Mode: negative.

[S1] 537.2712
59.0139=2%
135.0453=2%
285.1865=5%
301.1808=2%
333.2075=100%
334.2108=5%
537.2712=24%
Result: Ion C28H41O10-, likely [M-H]- of C28H42O10; structure open. CE 27.5.
Ranked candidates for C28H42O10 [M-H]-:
  CC(=O)OCC1OC(Oc2c(C(C)CO)cc3c(c2O)C2(C)CCC(O)C(C)(C)C2CC3)C(O)C(O)C1O (in silico) (14%)
  6'-O-Acetylpaiculoside II, C=C1C2CC(O)C3C4(C)CCCC(C)(C(=O)OC5OC(COC(C)=O)C(O)C(O)C5O)C4CCC3(C2)C1O (3%)
  none of these (83%)

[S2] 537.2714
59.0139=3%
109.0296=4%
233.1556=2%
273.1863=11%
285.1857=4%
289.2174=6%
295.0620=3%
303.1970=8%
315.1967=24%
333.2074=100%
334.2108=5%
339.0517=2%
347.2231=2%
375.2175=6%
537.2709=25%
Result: Ion C28H41O10-, likely [M-H]- of C28H42O10; structure open. CE 27.5.
Ranked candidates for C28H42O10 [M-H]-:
  CC(=O)OCC1OC(Oc2c(C(C)CO)cc3c(c2O)C2(C)CCC(O)C(C)(C)C2CC3)C(O)C(O)C1O (in silico) (14%)
  6'-O-Acetylpaiculoside II, C=C1C2CC(O)C3C4(C)CCCC(C)(C(=O)OC5OC(COC(C)=O)C(O)C(O)C5O)C4CCC3(C2)C1O (3%)
  none of these (83%)

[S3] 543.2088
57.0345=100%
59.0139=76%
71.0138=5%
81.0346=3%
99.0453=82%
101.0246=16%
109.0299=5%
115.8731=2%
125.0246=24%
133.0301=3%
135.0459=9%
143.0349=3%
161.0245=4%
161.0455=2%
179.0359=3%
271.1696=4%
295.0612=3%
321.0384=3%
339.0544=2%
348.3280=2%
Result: Ion C25H35O13-, likely [M-H]- of C25H36O13; structure open. CE 27.5.

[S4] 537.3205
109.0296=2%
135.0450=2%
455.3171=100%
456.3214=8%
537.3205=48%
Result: Unknown. CE 27.5.

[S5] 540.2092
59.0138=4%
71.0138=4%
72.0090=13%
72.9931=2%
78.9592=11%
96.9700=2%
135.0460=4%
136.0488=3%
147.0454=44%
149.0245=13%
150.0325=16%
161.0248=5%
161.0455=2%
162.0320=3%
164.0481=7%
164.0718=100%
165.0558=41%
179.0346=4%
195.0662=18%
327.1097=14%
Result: Unknown. CE 27.5.
